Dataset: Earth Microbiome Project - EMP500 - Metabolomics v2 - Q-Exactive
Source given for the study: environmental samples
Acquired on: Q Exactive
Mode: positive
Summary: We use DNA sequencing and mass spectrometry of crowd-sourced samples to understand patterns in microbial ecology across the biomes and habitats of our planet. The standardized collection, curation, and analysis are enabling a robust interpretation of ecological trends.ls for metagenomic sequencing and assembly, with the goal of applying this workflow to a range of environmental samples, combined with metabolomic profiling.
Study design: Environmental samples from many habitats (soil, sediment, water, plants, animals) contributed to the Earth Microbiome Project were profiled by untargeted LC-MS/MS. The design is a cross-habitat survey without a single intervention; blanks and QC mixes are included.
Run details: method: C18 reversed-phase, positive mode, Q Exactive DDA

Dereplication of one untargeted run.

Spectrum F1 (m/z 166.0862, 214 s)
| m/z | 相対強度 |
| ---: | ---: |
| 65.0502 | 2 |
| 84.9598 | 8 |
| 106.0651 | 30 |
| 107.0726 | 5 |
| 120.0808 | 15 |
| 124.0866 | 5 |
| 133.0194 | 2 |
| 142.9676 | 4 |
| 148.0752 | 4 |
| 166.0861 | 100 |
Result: Ion C9H12NO2+, likely [M+H]+ of C9H11NO2; structure open. (p = 0.92).
Peaks: m/z 106.0651 C7H8N+ (C2H4O2 lost); m/z 107.0726 C7H9N+•; m/z 120.0808 C8H10N+ (CH2O2 lost); m/z 148.0752 C9H10NO+ (H2O lost); m/z 166.0861 C9H12NO2+ precursor
Structure candidates for C9H11NO2 [M+H]+, most likely first: 3-(4-Aminophenyl)propionic acid, Nc1ccc(CCC(=O)O)cc1, p=42%; 3-(3-aminophenyl)propanoic acid, Nc1cccc(CCC(=O)O)c1, p=3%; none of these, p=55%

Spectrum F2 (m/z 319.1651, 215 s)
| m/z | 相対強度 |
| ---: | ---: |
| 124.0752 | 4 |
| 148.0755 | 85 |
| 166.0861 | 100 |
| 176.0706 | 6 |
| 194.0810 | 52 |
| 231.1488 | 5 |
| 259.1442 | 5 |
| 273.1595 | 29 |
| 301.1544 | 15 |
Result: Ion C17H23N2O4+, likely [M+H]+ of C17H22N2O4; structure open. (p = 0.95).
Peaks: m/z 124.0752 C7H10NO+; m/z 148.0755 C9H10NO+; m/z 166.0861 C9H12NO2+; m/z 176.0706 C10H10NO2+; m/z 194.0810 C10H12NO3+; m/z 231.1488 C14H19N2O+ (C3H4O3 lost); m/z 259.1442 C15H19N2O2+ (C2H4O2 lost); m/z 273.1595 C16H21N2O2+ (CH2O2 lost); m/z 301.1544 C17H21N2O3+ (H2O lost)

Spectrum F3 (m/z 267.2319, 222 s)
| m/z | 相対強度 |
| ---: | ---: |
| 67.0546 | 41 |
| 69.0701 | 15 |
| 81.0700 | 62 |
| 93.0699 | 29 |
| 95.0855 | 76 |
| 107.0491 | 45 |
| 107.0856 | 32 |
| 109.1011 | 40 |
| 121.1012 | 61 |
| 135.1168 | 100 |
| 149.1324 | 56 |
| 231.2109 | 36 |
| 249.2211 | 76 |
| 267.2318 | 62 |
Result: Composition C17H31O2+; not identified further. (p = 0.99).
Peaks: m/z 67.0546 C5H7+; m/z 69.0701 C5H9+; m/z 81.0700 C6H9+; m/z 93.0699 C7H9+; m/z 95.0855 C7H11+; m/z 107.0491 C7H7O+; m/z 107.0856 C8H11+; m/z 109.1011 C8H13+; m/z 149.1324 C11H17+; m/z 231.2109 C17H27+ (2 H2O lost); m/z 249.2211 C17H29O+ (H2O lost); m/z 267.2318 C17H31O2+ precursor

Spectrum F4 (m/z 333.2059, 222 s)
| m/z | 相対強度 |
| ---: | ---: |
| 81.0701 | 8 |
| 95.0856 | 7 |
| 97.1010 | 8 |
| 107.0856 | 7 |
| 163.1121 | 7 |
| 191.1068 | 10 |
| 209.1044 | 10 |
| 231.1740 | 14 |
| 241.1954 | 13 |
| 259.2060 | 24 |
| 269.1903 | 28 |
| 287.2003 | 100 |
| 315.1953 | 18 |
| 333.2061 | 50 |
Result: Ion C20H29O4+, likely [M+H]+ of C20H28O4; structure open. (p = 0.83).
Peaks: m/z 81.0701 C6H9+; m/z 95.0856 C7H11+; m/z 97.1010 C7H13+; m/z 107.0856 C8H11+; m/z 163.1121 C11H15O+; m/z 191.1068 C12H15O2+; m/z 231.1740 C16H23O+; m/z 241.1954 C18H25+ (C2H4O4 lost); m/z 259.2060 C18H27O+ (C2H2O3 lost); m/z 269.1903 C19H25O+ (CH2O2 + H2O lost); m/z 287.2003 C19H27O2+ (CH2O2 lost); m/z 315.1953 C20H27O3+ (H2O lost); m/z 333.2061 C20H29O4+ precursor
Structure candidates for C20H28O4 [M+H]+, most likely first: pinusolidic acid, C=C1CCC2C(C)(C(=O)O)CCCC2(C)C1CCC1=CCOC1=O, p=11%; Gibberellin A12, C=C1CC23CC1CCC2C1(C)CCCC(C)(C(=O)O)C1C3C(=O)O, p=7%; CC1CCC2C3(C)CCCC2(OC3=O)C1(C)CCC1=CC(=O)OC1, p=3%; none of these, p=79%

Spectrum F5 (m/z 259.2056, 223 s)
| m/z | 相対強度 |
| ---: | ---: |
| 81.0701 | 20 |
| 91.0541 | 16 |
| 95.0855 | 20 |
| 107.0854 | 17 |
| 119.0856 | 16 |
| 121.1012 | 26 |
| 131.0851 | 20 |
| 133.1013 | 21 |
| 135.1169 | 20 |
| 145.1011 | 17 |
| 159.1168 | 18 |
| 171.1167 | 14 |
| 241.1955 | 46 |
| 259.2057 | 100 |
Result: Composition C18H27O+; not identified further. (p = 1.00).
Peaks: m/z 81.0701 C6H9+; m/z 91.0541 C7H7+; m/z 95.0855 C7H11+; m/z 107.0854 C8H11+; m/z 119.0856 C9H11+; m/z 131.0851 C10H11+; m/z 145.1011 C11H13+; m/z 159.1168 C12H15+; m/z 171.1167 C13H15+ (C5H12O lost); m/z 241.1955 C18H25+ (H2O lost); m/z 259.2057 C18H27O+ precursor

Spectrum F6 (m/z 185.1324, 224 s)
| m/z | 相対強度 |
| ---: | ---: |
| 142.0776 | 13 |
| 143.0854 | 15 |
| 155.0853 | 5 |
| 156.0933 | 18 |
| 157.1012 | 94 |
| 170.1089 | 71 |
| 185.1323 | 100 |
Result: Composition C14H17+; not identified further. (p = 1.00).
Peaks: m/z 142.0776 C11H10+•; m/z 143.0854 C11H11+ (C3H6 lost); m/z 155.0853 C12H11+ (C2H6 lost); m/z 156.0933 C12H12+•; m/z 157.1012 C12H13+ (C2H4 lost); m/z 170.1089 C13H14+•; m/z 185.1323 C14H17+ precursor

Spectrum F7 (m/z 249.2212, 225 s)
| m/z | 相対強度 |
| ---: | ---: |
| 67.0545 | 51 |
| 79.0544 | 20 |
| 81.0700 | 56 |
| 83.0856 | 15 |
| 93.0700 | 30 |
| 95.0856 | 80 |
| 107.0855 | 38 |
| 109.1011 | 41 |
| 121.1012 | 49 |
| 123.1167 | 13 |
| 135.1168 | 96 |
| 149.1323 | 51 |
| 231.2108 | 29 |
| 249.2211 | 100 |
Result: Composition C17H29O+; not identified further. (p = 1.00).
Peaks: m/z 67.0545 C5H7+; m/z 79.0544 C6H7+; m/z 81.0700 C6H9+; m/z 83.0856 C6H11+; m/z 93.0700 C7H9+; m/z 95.0856 C7H11+; m/z 107.0855 C8H11+; m/z 109.1011 C8H13+; m/z 123.1167 C9H15+; m/z 149.1323 C11H17+; m/z 231.2108 C17H27+ (H2O lost); m/z 249.2211 C17H29O+ precursor

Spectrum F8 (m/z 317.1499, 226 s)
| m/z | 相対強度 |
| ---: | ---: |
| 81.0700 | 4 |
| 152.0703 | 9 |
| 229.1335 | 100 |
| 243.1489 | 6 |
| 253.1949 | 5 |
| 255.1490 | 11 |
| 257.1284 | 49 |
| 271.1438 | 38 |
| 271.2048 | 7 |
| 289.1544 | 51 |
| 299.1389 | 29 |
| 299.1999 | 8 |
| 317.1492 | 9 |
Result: Ion C17H21N2O4+, likely [M+H]+ of C17H20N2O4; structure open. (p = 0.84).
Peaks: m/z 81.0700 C6H9+; m/z 152.0703 C8H10NO2+; m/z 229.1335 C14H17N2O+ (C3H4O3 lost); m/z 243.1489 C15H19N2O+ (C2H2O3 lost); m/z 255.1490 C16H19N2O+ (CH2O3 lost); m/z 257.1284 C15H17N2O2+ (C2H4O2 lost); m/z 271.1438 C16H19N2O2+ (CH2O2 lost); m/z 289.1544 C16H21N2O3+ (CO lost); m/z 299.1389 C17H19N2O3+ (H2O lost); m/z 317.1492 C17H21N2O4+ precursor
Structure candidates for C17H20N2O4 [M+H]+, most likely first: CCC1=C(C)C(=O)NC1=Cc1[nH]c(C=O)c(CCC(=O)O)c1C (in silico), p=11%; CCC1=C(C)C(=Cc2[nH]c(C=O)c(CCC(=O)O)c2C)NC1=O (in silico), p=5%; none of these, p=84%

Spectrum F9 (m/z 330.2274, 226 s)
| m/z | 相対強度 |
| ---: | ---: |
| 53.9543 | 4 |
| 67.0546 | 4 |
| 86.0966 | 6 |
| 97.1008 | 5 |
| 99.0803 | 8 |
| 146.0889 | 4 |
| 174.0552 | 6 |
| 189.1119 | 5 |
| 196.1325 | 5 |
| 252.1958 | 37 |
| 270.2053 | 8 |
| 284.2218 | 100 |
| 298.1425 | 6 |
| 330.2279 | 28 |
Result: Ion C17H32NO5+, likely [M+H]+ of C17H31NO5; structure open. Likely class: Carboxylic acids and derivatives. (p = 0.95).
Peaks: m/z 67.0546 C5H7+; m/z 86.0966 C5H12N+; m/z 97.1008 C7H13+; m/z 99.0803 C6H11O+; m/z 189.1119 C9H17O4+; m/z 196.1325 C11H18NO2+; m/z 252.1958 C15H26NO2+ (C2H6O3 lost); m/z 270.2053 C15H28NO3+ (C2H4O2 lost); m/z 284.2218 C16H30NO3+ (CH2O2 lost); m/z 330.2279 C17H32NO5+ precursor
Structure candidates for C17H31NO5 [M+H]+, most likely first: 2-[(10-methoxy-10-oxodecanoyl)amino]-4-methylpentanoic acid, COC(=O)CCCCCCCCC(=O)NC(CC(C)C)C(=O)O, p=11%; CCC(C)C(NC(=O)CCCCCCCCC(=O)OC)C(=O)O (in silico), p=5%; none of these, p=84%

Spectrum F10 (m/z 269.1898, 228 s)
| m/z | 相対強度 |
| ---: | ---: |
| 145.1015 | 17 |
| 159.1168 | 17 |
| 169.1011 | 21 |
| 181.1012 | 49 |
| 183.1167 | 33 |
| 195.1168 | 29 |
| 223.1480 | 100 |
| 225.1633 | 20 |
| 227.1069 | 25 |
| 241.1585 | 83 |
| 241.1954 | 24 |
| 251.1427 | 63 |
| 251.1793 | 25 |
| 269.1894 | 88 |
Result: Composition C19H25O+; not identified further. (p = 1.00).
Peaks: m/z 145.1015 C11H13+; m/z 159.1168 C12H15+; m/z 169.1011 C13H13+; m/z 181.1012 C14H13+ (C5H12O lost); m/z 183.1167 C14H15+ (C5H10O lost); m/z 195.1168 C15H15+ (C4H10O lost); m/z 223.1480 C17H19+ (C2H6O lost); m/z 225.1633 C17H21+ (C2H4O lost); m/z 241.1585 C17H21O+ (C2H4 lost); m/z 241.1954 C18H25+ (CO lost); m/z 251.1793 C19H23+ (H2O lost); m/z 269.1894 C19H25O+ precursor

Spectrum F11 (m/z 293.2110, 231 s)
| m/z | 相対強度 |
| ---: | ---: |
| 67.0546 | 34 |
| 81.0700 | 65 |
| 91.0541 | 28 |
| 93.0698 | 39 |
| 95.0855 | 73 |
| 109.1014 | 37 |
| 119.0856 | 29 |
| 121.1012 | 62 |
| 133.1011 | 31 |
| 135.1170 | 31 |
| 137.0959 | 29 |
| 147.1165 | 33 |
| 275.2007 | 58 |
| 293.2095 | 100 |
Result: Composition C18H29O3+; not identified further. (p = 1.00).
Peaks: m/z 67.0546 C5H7+; m/z 81.0700 C6H9+; m/z 91.0541 C7H7+; m/z 93.0698 C7H9+; m/z 95.0855 C7H11+; m/z 109.1014 C8H13+; m/z 119.0856 C9H11+; m/z 137.0959 C9H13O+; m/z 275.2007 C18H27O2+ (H2O lost); m/z 293.2095 C18H29O3+ precursor

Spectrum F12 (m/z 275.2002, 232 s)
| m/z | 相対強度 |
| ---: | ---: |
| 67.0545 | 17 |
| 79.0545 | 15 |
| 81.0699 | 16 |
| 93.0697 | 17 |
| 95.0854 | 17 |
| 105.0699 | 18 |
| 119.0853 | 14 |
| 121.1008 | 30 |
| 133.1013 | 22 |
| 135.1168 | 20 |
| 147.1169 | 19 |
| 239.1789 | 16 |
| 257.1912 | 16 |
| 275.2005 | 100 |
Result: Composition C18H27O2+; not identified further. (p = 1.00).
Peaks: m/z 67.0545 C5H7+; m/z 79.0545 C6H7+; m/z 81.0699 C6H9+; m/z 93.0697 C7H9+; m/z 95.0854 C7H11+; m/z 105.0699 C8H9+; m/z 119.0853 C9H11+; m/z 239.1789 C18H23+ (2 H2O lost); m/z 275.2005 C18H27O2+ precursor

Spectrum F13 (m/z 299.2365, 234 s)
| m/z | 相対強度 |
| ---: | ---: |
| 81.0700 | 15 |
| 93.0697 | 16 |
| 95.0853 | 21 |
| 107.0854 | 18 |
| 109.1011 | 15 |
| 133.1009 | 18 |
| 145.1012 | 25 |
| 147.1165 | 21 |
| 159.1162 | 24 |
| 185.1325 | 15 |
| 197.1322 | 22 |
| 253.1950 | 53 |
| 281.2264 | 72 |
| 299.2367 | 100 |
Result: Composition C21H31O+; not identified further. (p = 1.00).
Peaks: m/z 81.0700 C6H9+; m/z 93.0697 C7H9+; m/z 95.0853 C7H11+; m/z 107.0854 C8H11+; m/z 109.1011 C8H13+; m/z 145.1012 C11H13+; m/z 159.1162 C12H15+; m/z 185.1325 C14H17+; m/z 197.1322 C15H17+; m/z 253.1950 C19H25+ (C2H6O lost); m/z 281.2264 C21H29+ (H2O lost); m/z 299.2367 C21H31O+ precursor

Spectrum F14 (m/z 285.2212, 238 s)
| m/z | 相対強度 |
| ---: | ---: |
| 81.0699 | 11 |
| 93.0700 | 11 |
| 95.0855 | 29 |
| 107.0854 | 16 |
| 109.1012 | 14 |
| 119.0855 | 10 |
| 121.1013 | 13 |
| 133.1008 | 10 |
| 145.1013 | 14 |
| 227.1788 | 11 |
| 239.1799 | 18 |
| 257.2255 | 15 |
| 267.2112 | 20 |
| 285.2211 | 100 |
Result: Composition C20H29O+; not identified further. (p = 1.00).
Peaks: m/z 81.0699 C6H9+; m/z 93.0700 C7H9+; m/z 95.0855 C7H11+; m/z 107.0854 C8H11+; m/z 109.1012 C8H13+; m/z 119.0855 C9H11+; m/z 145.1013 C11H13+; m/z 227.1788 C17H23+ (C3H6O lost); m/z 239.1799 C18H23+ (C2H6O lost); m/z 257.2255 C19H29+ (CO lost); m/z 267.2112 C20H27+ (H2O lost); m/z 285.2211 C20H29O+ precursor
Structure candidates for C20H30O2 [M+H-H2O]+, most likely first: C=C1CC23CCC4C(C)(C=O)CCCC4(C)C2CC(O)C1C3, p=7%; C=C1C2CCC3C4(C=O)CCCC(C)(C)C4CCC3(C2)C1O, p=5%; none of these, p=88%

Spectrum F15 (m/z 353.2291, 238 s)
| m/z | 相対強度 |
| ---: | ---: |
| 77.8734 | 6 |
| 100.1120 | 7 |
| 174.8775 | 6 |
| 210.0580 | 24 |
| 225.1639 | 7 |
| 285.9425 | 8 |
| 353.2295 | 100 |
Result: Unassigned.

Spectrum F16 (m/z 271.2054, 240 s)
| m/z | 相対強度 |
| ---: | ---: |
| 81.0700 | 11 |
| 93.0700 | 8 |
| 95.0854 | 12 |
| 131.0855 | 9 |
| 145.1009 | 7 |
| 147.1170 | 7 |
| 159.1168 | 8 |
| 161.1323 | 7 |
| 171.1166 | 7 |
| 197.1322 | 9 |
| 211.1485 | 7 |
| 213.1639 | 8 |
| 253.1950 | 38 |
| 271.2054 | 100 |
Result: Composition C19H27O+; not identified further. (p = 1.00).
Peaks: m/z 81.0700 C6H9+; m/z 93.0700 C7H9+; m/z 95.0854 C7H11+; m/z 131.0855 C10H11+; m/z 145.1009 C11H13+; m/z 159.1168 C12H15+; m/z 161.1323 C12H17+; m/z 171.1166 C13H15+; m/z 197.1322 C15H17+ (C4H10O lost); m/z 211.1485 C16H19+ (C3H8O lost); m/z 213.1639 C16H21+ (C3H6O lost); m/z 253.1950 C19H25+ (H2O lost); m/z 271.2054 C19H27O+ precursor

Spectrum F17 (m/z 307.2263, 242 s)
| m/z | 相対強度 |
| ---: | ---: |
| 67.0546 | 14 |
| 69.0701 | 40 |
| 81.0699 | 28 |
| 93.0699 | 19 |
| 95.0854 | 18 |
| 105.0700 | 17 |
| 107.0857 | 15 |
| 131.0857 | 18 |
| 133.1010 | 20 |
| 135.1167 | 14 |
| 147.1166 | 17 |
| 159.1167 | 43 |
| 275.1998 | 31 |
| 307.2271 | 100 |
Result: Composition C19H31O3+; not identified further. (p = 1.00).
Peaks: m/z 67.0546 C5H7+; m/z 69.0701 C5H9+; m/z 81.0699 C6H9+; m/z 93.0699 C7H9+; m/z 95.0854 C7H11+; m/z 105.0700 C8H9+; m/z 107.0857 C8H11+; m/z 131.0857 C10H11+; m/z 159.1167 C12H15+; m/z 275.1998 C18H27O2+ (CH4O lost); m/z 307.2271 C19H31O3+ precursor
Structure candidates for C19H30O3 [M+H]+, most likely first: CCC=CCC1C(=O)C=CC1CCCCCCCC(=O)OC, p=10%; none of these, p=90%

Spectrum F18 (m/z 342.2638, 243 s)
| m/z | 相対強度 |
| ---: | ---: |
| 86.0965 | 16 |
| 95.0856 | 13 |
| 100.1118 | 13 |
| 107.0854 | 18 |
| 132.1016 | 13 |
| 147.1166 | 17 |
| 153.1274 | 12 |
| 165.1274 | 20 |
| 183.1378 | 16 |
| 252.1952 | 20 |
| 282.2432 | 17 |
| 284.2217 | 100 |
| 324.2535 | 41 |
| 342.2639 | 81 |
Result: Composition C19H36NO4+; not identified further. (p = 0.99).
Peaks: m/z 86.0965 C5H12N+; m/z 95.0856 C7H11+; m/z 100.1118 C6H14N+; m/z 107.0854 C8H11+; m/z 132.1016 C6H14NO2+; m/z 153.1274 C10H17O+; m/z 165.1274 C11H17O+; m/z 183.1378 C11H19O2+; m/z 252.1952 C15H26NO2+ (C4H10O2 lost); m/z 282.2432 C17H32NO2+ (C2H4O2 lost); m/z 284.2217 C16H30NO3+ (C3H6O lost); m/z 324.2535 C19H34NO3+ (H2O lost); m/z 342.2639 C19H36NO4+ precursor

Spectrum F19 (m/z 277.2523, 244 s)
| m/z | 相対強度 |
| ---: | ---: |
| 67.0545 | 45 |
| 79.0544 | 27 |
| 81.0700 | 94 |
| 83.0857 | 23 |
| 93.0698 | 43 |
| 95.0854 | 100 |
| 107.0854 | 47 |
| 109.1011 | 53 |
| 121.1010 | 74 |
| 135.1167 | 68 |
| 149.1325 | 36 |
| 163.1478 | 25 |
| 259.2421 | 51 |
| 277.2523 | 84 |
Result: Composition C19H33O+; not identified further. (p = 1.00).
Peaks: m/z 67.0545 C5H7+; m/z 79.0544 C6H7+; m/z 81.0700 C6H9+; m/z 83.0857 C6H11+; m/z 93.0698 C7H9+; m/z 95.0854 C7H11+; m/z 107.0854 C8H11+; m/z 109.1011 C8H13+; m/z 149.1325 C11H17+; m/z 163.1478 C12H19+; m/z 259.2421 C19H31+ (H2O lost); m/z 277.2523 C19H33O+ precursor

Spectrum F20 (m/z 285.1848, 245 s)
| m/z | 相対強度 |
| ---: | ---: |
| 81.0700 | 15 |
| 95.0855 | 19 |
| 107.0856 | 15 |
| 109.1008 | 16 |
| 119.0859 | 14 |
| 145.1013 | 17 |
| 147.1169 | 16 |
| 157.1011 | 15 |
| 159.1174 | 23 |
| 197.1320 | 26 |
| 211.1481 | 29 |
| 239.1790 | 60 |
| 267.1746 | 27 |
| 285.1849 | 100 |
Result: Composition C19H25O2+; not identified further. (p = 1.00).
Peaks: m/z 81.0700 C6H9+; m/z 95.0855 C7H11+; m/z 107.0856 C8H11+; m/z 109.1008 C8H13+; m/z 119.0859 C9H11+; m/z 145.1013 C11H13+; m/z 157.1011 C12H13+; m/z 159.1174 C12H15+; m/z 197.1320 C15H17+ (C4H8O2 lost); m/z 211.1481 C16H19+ (C3H6O2 lost); m/z 239.1790 C18H23+ (CH2O2 lost); m/z 267.1746 C19H23O+ (H2O lost); m/z 285.1849 C19H25O2+ precursor

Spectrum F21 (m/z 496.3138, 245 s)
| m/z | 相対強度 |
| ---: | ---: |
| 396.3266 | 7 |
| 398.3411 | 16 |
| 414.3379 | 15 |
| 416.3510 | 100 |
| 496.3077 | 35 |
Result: Unknown.

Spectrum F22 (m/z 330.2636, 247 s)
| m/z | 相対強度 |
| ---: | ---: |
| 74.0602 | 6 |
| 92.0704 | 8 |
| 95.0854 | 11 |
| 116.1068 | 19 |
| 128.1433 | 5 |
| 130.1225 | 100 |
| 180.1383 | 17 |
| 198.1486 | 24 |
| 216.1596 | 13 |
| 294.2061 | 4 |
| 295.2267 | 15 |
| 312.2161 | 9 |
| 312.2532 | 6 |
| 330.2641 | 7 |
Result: Composition C18H36NO4+; not identified further. (p = 0.98).
Peaks: m/z 74.0602 C3H8NO+; m/z 92.0704 C3H10NO2+; m/z 95.0854 C7H11+; m/z 116.1068 C6H14NO+; m/z 128.1433 C8H18N+; m/z 130.1225 C7H16NO+; m/z 180.1383 C11H18NO+; m/z 198.1486 C11H20NO2+; m/z 216.1596 C11H22NO3+; m/z 295.2267 C18H31O3+ (H2O + NH3 lost); m/z 312.2532 C18H34NO3+ (H2O lost); m/z 330.2641 C18H36NO4+ precursor

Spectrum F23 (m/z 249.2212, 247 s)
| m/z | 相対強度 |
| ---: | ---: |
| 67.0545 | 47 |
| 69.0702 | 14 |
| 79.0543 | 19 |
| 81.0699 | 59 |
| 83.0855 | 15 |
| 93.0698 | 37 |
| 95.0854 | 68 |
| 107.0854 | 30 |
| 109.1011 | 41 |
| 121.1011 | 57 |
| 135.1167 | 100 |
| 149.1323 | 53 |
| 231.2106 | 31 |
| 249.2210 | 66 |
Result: Composition C17H29O+; not identified further. (p = 1.00).
Peaks: m/z 67.0545 C5H7+; m/z 69.0702 C5H9+; m/z 79.0543 C6H7+; m/z 81.0699 C6H9+; m/z 83.0855 C6H11+; m/z 93.0698 C7H9+; m/z 95.0854 C7H11+; m/z 107.0854 C8H11+; m/z 109.1011 C8H13+; m/z 149.1323 C11H17+; m/z 231.2106 C17H27+ (H2O lost); m/z 249.2210 C17H29O+ precursor

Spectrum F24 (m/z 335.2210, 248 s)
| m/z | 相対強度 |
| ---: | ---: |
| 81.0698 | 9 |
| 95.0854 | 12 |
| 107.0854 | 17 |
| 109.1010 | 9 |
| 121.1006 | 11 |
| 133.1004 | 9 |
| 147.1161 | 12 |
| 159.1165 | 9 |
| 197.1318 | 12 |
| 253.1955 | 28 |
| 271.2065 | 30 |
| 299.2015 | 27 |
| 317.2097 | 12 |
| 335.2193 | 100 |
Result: Not annotated.

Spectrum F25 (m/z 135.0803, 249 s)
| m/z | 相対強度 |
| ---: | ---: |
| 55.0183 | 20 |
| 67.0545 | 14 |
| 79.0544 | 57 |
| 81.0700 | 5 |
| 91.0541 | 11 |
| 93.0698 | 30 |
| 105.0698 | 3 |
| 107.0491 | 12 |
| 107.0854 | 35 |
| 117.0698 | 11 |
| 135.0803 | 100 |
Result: Composition C9H11O+; not identified further. (p = 0.99).
Peaks: m/z 55.0183 C3H3O+ (C6H8 lost); m/z 67.0545 C5H7+ (C4H4O lost); m/z 79.0544 C6H7+ (C3H4O lost); m/z 81.0700 C6H9+ (C3H2O lost); m/z 91.0541 C7H7+ (C2H4O lost); m/z 93.0698 C7H9+ (C2H2O lost); m/z 105.0698 C8H9+ (CH2O lost); m/z 107.0491 C7H7O+ (C2H4 lost); m/z 107.0854 C8H11+ (CO lost); m/z 117.0698 C9H9+ (H2O lost); m/z 135.0803 C9H11O+ precursor

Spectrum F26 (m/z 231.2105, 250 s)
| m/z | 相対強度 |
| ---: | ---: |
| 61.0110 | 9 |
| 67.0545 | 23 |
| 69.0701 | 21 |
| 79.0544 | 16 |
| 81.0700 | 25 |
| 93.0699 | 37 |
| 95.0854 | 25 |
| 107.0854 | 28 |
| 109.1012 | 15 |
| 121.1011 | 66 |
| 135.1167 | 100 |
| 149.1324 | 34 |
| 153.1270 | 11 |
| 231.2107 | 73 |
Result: Composition C17H27+; not identified further. (p = 1.00).
Peaks: m/z 67.0545 C5H7+; m/z 69.0701 C5H9+; m/z 79.0544 C6H7+; m/z 81.0700 C6H9+; m/z 93.0699 C7H9+; m/z 95.0854 C7H11+; m/z 107.0854 C8H11+; m/z 109.1012 C8H13+; m/z 149.1324 C11H17+ (C6H10 lost); m/z 231.2107 C17H27+ precursor
Structure candidates for C17H28O [M+H-H2O]+, most likely first: OC1(C2CCC3CCCCC3C2)C2CCCCC21, p=5%; 8-(cyclohepten-1-yl)spiro[4.5]decan-8-ol, OC1(C2=CCCCCC2)CCC2(CCCC2)CC1, p=5%; di(cycloocten-1-yl)methanol, OC(C1=CCCCCCC1)C1=CCCCCCC1, p=4%; none of these, p=86%

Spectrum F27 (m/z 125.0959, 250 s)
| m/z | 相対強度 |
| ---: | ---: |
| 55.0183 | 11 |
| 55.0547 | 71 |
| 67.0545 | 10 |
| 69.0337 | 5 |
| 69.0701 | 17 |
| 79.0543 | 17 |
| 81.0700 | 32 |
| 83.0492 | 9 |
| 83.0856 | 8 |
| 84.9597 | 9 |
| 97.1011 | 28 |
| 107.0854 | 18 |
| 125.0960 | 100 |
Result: Composition C8H13O+; not identified further. (p = 1.00).
Peaks: m/z 55.0183 C3H3O+ (C5H10 lost); m/z 55.0547 C4H7+ (C4H6O lost); m/z 67.0545 C5H7+ (C3H6O lost); m/z 69.0337 C4H5O+ (C4H8 lost); m/z 69.0701 C5H9+ (C3H4O lost); m/z 79.0543 C6H7+ (C2H6O lost); m/z 81.0700 C6H9+ (C2H4O lost); m/z 83.0492 C5H7O+ (C3H6 lost); m/z 83.0856 C6H11+ (C2H2O lost); m/z 97.1011 C7H13+ (CO lost); m/z 107.0854 C8H11+ (H2O lost); m/z 125.0960 C8H13O+ precursor

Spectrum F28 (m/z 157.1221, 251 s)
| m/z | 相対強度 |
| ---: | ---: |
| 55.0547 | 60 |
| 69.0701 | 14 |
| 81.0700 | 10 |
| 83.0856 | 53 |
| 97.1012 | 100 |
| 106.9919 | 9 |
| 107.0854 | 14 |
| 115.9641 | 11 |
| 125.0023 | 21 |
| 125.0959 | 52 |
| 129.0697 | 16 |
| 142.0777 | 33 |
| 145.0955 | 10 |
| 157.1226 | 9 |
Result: Composition C9H17O2+; not identified further. (p = 1.00).
Peaks: m/z 55.0547 C4H7+; m/z 69.0701 C5H9+ (C4H8O2 lost); m/z 81.0700 C6H9+ (C3H8O2 lost); m/z 83.0856 C6H11+ (C3H6O2 lost); m/z 97.1012 C7H13+ (C2H4O2 lost); m/z 107.0854 C8H11+ (CH6O2 lost); m/z 125.0959 C8H13O+ (CH4O lost); m/z 157.1226 C9H17O2+ precursor

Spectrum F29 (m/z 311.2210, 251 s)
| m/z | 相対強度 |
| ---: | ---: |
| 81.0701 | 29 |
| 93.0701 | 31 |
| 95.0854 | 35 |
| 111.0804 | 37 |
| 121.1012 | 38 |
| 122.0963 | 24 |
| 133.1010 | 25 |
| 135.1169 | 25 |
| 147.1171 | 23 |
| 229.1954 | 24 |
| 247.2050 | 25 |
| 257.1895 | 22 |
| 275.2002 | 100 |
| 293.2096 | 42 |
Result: Composition C18H31O4+; not identified further. Likely class: Fatty Acyls. (p = 1.00).
Peaks: m/z 81.0701 C6H9+; m/z 93.0701 C7H9+; m/z 95.0854 C7H11+; m/z 111.0804 C7H11O+; m/z 229.1954 C17H25+ (CH6O4 lost); m/z 247.2050 C17H27O+ (CH2O2 + H2O lost); m/z 257.1895 C18H25O+ (3 H2O lost); m/z 275.2002 C18H27O2+ (2 H2O lost)

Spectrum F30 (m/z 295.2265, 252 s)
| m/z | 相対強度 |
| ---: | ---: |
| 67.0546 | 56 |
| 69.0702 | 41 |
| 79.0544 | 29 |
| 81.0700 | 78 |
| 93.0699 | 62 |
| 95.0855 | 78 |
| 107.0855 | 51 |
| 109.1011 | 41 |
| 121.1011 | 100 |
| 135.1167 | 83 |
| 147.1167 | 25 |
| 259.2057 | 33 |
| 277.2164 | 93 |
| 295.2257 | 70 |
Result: Composition C18H31O3+; not identified further. (p = 1.00).
Peaks: m/z 67.0546 C5H7+; m/z 69.0702 C5H9+; m/z 79.0544 C6H7+; m/z 81.0700 C6H9+; m/z 93.0699 C7H9+; m/z 95.0855 C7H11+; m/z 107.0855 C8H11+; m/z 109.1011 C8H13+; m/z 259.2057 C18H27O+ (2 H2O lost); m/z 277.2164 C18H29O2+ (H2O lost); m/z 295.2257 C18H31O3+ precursor

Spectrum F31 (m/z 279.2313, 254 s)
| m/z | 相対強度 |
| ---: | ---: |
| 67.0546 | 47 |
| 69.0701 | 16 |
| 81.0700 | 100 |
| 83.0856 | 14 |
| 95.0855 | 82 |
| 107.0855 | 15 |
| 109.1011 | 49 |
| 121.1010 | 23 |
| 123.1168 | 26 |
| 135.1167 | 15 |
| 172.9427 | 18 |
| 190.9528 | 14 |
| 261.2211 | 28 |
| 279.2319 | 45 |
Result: Composition C18H31O2+; not identified further. Likely class: Fatty Acyls. (p = 1.00).
Peaks: m/z 67.0546 C5H7+; m/z 69.0701 C5H9+; m/z 81.0700 C6H9+; m/z 83.0856 C6H11+; m/z 95.0855 C7H11+; m/z 107.0855 C8H11+; m/z 109.1011 C8H13+; m/z 123.1168 C9H15+; m/z 261.2211 C18H29O+ (H2O lost); m/z 279.2319 C18H31O2+ precursor

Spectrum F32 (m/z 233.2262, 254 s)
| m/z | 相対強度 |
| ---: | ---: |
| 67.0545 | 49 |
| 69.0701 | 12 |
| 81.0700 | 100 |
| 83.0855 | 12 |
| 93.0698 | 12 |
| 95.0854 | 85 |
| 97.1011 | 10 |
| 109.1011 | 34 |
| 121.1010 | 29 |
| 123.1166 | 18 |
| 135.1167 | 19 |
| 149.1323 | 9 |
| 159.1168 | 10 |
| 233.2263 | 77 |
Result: Composition C17H29+; not identified further. (p = 1.00).
Peaks: m/z 67.0545 C5H7+; m/z 69.0701 C5H9+; m/z 81.0700 C6H9+; m/z 83.0855 C6H11+; m/z 93.0698 C7H9+; m/z 95.0854 C7H11+; m/z 97.1011 C7H13+; m/z 109.1011 C8H13+; m/z 123.1166 C9H15+; m/z 149.1323 C11H17+ (C6H12 lost); m/z 233.2263 C17H29+ precursor

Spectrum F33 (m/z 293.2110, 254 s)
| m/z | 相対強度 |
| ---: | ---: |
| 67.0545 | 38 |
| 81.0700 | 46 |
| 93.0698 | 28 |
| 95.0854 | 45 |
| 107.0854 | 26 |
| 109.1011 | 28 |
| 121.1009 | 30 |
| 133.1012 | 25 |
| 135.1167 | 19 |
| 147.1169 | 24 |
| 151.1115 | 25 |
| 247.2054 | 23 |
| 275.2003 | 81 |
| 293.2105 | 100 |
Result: Composition C18H29O3+; not identified further. (p = 1.00).
Peaks: m/z 67.0545 C5H7+; m/z 81.0700 C6H9+; m/z 93.0698 C7H9+; m/z 95.0854 C7H11+; m/z 107.0854 C8H11+; m/z 109.1011 C8H13+; m/z 151.1115 C10H15O+; m/z 247.2054 C17H27O+ (CH2O2 lost); m/z 275.2003 C18H27O2+ (H2O lost); m/z 293.2105 C18H29O3+ precursor
